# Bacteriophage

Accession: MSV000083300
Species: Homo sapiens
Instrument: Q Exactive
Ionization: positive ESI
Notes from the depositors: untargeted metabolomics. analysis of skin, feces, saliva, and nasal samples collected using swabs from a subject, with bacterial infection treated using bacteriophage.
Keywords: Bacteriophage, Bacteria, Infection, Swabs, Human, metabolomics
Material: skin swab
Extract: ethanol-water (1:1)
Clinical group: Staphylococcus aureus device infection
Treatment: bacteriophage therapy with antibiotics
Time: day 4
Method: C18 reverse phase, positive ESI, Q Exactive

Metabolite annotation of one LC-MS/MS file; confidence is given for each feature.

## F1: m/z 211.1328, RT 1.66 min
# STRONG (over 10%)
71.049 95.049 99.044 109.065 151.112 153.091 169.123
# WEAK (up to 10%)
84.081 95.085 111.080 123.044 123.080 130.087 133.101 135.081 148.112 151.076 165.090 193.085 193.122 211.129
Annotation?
Composition C12H19O3+; not identified further. Confidence 1.00.
Fragment ions: 71.049 = C4H7O+; 95.049 = C6H7O+; 95.085 = C7H11+; 99.044 = C5H7O2+; 109.065 = C7H9O+; 111.080 = C7H11O+; 123.044 = C7H7O2+ (loss of C5H12O); 123.080 = C8H11O+ (loss of C4H8O2); 133.101 = C10H13+ (loss of C2H6O3); 135.081 = C9H11O+ (loss of C3H8O2); 151.076 = C9H11O2+ (loss of C3H8O); 151.112 = C10H15O+ (loss of C2H4O2); 153.091 = C9H13O2+ (loss of C3H6O); 165.090 = C10H13O2+ (loss of C2H6O); 169.123 = C10H17O2+ (loss of C2H2O); 193.122 = C12H17O2+ (loss of H2O)

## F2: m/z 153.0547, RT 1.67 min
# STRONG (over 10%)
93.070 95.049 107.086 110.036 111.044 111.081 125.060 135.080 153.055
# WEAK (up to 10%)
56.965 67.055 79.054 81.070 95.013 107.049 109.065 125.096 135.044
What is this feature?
Composition C8H9O3+; not identified further. Confidence 1.00.
Fragment ions: 67.055 = C5H7+ (loss of C3H2O3); 79.054 = C6H7+ (loss of C2H2O3); 81.070 = C6H9+ (loss of C2O3); 95.013 = C5H3O2+ (loss of C3H6O); 95.049 = C6H7O+ (loss of C2H2O2); 107.049 = C7H7O+ (loss of CH2O2); 109.065 = C7H9O+ (loss of CO2); 110.036 = C6H6O2+•; 111.044 = C6H7O2+ (loss of C2H2O); 125.060 = C7H9O2+ (loss of CO); 135.044 = C8H7O2+ (loss of H2O); 153.055 = C8H9O3+ precursor

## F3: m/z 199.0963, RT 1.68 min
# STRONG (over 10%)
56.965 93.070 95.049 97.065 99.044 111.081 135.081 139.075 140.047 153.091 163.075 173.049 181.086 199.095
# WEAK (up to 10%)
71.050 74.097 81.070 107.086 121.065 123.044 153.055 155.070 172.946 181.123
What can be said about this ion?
Ion C10H15O4+, likely [M+H]+ of C10H14O4; structure open. Confidence 0.83.
Fragment ions: 71.050 = C4H7O+; 81.070 = C6H9+; 93.070 = C7H9+; 95.049 = C6H7O+; 97.065 = C6H9O+; 99.044 = C5H7O2+; 107.086 = C8H11+ (loss of C2H4O4); 111.081 = C7H11O+ (loss of C3H4O3); 121.065 = C8H9O+ (loss of C2H6O3); 123.044 = C7H7O2+ (loss of C3H8O2); 135.081 = C9H11O+ (loss of CH2O2 + H2O); 139.075 = C8H11O2+ (loss of C2H4O2); 140.047 = C7H8O3+•; 153.055 = C8H9O3+ (loss of C2H6O); 153.091 = C9H13O2+ (loss of CH2O2); 155.070 = C8H11O3+ (loss of C2H4O); 163.075 = C10H11O2+ (loss of 2 H2O); 181.086 = C10H13O3+ (loss of H2O); 199.095 = C10H15O4+ precursor

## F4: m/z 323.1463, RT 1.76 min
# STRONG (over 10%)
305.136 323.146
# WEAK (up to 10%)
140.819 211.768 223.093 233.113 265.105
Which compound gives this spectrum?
Composition C15H24NaO6+; not identified further. Confidence 0.90.
Fragment ions: 265.105 = C12H18NaO5+ (loss of C3H6O); 305.136 = C15H22NaO5+ (loss of H2O); 323.146 = C15H24NaO6+ precursor

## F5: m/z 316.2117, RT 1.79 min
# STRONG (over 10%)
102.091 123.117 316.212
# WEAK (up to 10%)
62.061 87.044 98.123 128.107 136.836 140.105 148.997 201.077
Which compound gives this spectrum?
Ion C16H30NO5+, likely [M+H]+ of C16H29NO5; structure open. Class: Fatty Acyls. Confidence 0.93.
Fragment ions: 62.061 = C2H8NO+; 87.044 = C4H7O2+; 102.091 = C5H12NO+; 123.117 = C9H15+; 128.107 = C7H14NO+; 316.212 = C16H30NO5+ precursor
Candidates for C16H29NO5 [M+H]+, with the chance of each: COC(=O)CCC(=O)OCCN1C(C)(C)CC(O)CC1(C)C, p=10%; CC1(C)CC(OC(=O)CCCC(=O)O)CC(C)(C)N1CCO (in silico), p=4%; COC(=O)CCC(=O)OC1CC(C)(C)N(CCO)C(C)(C)C1 (in silico), p=4%; something else, p=82%
